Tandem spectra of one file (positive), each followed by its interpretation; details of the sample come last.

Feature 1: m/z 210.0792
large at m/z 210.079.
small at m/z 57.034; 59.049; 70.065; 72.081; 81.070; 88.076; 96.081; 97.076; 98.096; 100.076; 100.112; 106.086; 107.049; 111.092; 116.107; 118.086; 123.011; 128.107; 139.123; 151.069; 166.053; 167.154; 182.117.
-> Composition C7H16NO4S+; not identified further. RT = 2.8 min CE 40.
Structure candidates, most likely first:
  3-[bis(2-hydroxyethyl)amino]propane-1-sulfonic acid, O=S(=O)(O)CCCN(CCO)CCO as [M+H-H2O]+, p=0.19
  3[N-Morpholino]propane sulfonic acid, O=S(=O)(O)CCCN1CCOCC1 as [M+H]+, p=0.04
  not listed, p=0.77

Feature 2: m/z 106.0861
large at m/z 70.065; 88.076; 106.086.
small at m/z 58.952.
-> Composition C4H12NO2+; not identified further. RT = 2.8 min CE 40.
Structure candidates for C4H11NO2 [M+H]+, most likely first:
  Diethanolamine, OCCNCCO, p=0.07
  1-[hydroxy(methyl)amino]propan-2-ol, CC(O)CN(C)O, p=0.07
  4-aminobutane-2,2-diol, CC(O)(O)CCN, p=0.05
  1-(methylamino)propane-2,2-diol, CNCC(C)(O)O, p=0.04
  1-aminobutane-1,3-diol, CC(O)CC(N)O, p=0.04
  not listed, p=0.73

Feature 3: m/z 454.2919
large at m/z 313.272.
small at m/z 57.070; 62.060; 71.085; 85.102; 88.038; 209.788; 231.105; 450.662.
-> lysophosphatidylethanolamine; LPE 16:0; C21H44NO7P; [M+H]+. RT = 2.8 min CE 40.

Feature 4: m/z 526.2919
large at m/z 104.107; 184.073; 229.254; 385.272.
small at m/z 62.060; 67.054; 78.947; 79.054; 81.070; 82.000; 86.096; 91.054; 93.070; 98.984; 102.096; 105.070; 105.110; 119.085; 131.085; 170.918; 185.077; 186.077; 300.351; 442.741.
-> Composition C27H45NO7P+; not identified further. Likely class: Glycerophospholipids. RT = 2.9 min CE 40.

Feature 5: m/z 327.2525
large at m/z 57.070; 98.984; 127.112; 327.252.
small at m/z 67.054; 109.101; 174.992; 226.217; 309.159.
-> Composition C19H35O4+; not identified further. May be an in-source fragment. RT = 2.9 min CE 40.

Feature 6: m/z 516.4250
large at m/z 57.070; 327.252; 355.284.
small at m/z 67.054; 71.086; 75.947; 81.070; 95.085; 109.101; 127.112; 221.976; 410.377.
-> C29H58NO6+; most likely C29H54O6 as [M+NH4]+. No structure assigned. RT = 2.9 min CE 40.

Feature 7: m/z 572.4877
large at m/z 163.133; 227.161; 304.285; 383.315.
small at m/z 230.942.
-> Composition C33H66NO6+; not identified further. Likely class: Glycerolipids. RT = 2.9 min CE 40.

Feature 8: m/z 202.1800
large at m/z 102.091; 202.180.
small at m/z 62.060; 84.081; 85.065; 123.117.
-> Level 2: 4-Hydroxy-1-(2-hydroxyethyl)-2,2,6,6-tetramethylpiperidine | C11H23NO2 | [M+H]+ | CC1(C)CC(O)CC(C)(C)N1CCO. RT = 2.9 min CE 40.

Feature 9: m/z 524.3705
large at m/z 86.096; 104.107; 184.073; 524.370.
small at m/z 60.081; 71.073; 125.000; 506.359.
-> Level 3: LPC 18:0 | C26H54NO7P | [M+H]+. RT = 2.9 min CE 40.

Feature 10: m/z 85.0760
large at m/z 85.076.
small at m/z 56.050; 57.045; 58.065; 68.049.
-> Composition C4H9N2+; not identified further. RT = 2.9 min CE 40.

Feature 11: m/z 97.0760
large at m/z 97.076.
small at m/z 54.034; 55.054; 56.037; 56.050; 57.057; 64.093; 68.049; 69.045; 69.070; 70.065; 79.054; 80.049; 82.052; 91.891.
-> Composition C5H9N2+; not identified further. RT = 2.9 min CE 40.

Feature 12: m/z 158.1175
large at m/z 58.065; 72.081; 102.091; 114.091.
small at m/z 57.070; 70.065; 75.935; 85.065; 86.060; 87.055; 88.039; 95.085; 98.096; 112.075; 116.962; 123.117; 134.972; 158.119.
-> Composition C8H16NO2+; not identified further. RT = 2.9 min CE 40.

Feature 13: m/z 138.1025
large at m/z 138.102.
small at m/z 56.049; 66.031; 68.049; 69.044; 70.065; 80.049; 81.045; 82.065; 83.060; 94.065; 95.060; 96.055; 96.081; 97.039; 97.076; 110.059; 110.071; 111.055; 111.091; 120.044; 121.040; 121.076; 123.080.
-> Composition C7H12N3+; not identified further. RT = 2.9 min CE 40.

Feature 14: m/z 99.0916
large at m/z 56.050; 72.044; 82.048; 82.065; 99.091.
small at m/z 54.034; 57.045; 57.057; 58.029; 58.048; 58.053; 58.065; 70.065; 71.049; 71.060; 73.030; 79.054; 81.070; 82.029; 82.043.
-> Composition C5H11N2+; not identified further. RT = 2.9 min CE 40.

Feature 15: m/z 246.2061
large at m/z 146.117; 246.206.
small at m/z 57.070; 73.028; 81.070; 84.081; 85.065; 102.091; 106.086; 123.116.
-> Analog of 4-Hydroxy-1-(2-hydroxyethyl)-2,2,6,6-tetramethylpiperidine (CC1(C)CC(O)CC(C)(C)N1CCO); mass difference +44.0262, +C2H4O. (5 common, 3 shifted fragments) Likely C13H27NO3, observed as [M+H]+. The scaffold is a hypothesis. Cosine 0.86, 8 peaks. RT = 2.9 min CE 40.

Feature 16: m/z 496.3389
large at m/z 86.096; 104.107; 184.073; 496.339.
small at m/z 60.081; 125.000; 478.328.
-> [M+H]+ of LPC 16:0, C24H50NO7P (rule-based lipid annotation). RT = 2.9 min CE 40.

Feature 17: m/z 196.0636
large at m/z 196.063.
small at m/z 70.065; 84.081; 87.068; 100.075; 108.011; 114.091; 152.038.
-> Neutral formula C6H13NO4S ([M+H]+); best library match MES, SMILES O=S(=O)(O)CCN1CCOCC1. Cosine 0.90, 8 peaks. RT = 2.9 min CE 40.

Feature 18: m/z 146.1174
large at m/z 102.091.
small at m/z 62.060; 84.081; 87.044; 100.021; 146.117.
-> Composition C7H16NO2+; not identified further. RT = 2.9 min CE 40.

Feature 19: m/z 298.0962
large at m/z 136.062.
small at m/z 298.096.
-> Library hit: 5'-methylthioadenosine; C11H15N5O3S; [M+H]+; c1(N)ncnc2c1ncn2C1OC(CSC)C(O)C1O. RT = 3.0 min CE 40.

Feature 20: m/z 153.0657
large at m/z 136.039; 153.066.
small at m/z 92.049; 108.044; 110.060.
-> C7H9N2O2+; most likely C7H8N2O2 as [M+H]+. No structure assigned. Likely class: Pyridines and derivatives. RT = 3.0 min CE 40.
Structure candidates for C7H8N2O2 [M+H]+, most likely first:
  N1-Methyl-4-pyridone-3-carboxamide, Cn1ccc(=O)c(C(N)=O)c1, p=0.30
  5-methyl-4-oxo-3H-pyridine-3-carboxamide, CC1=CN=CC(C(N)=O)C1=O, p=0.09
  3-Amino-4-hydroxybenzamide, NC(=O)c1ccc(O)c(N)c1, p=0.04
  6-methyl-4-oxo-1H-pyridine-3-carboxamide, Cc1cc(=O)c(C(N)=O)c[nH]1, p=0.03
  5-amino-2-hydroxybenzamide, NC(=O)c1cc(N)ccc1O, p=0.03
  not listed, p=0.51

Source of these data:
MS platform: Thermo Q Exactive HF-X Orbitrap
Sample metadata: run type: pooled QC; method: data-dependent MS/MS, positive mode; material: Brain; chromatography: HILIC; SeQuant ZIC- pHILIC (150 x 2.1mm,5um)
Study: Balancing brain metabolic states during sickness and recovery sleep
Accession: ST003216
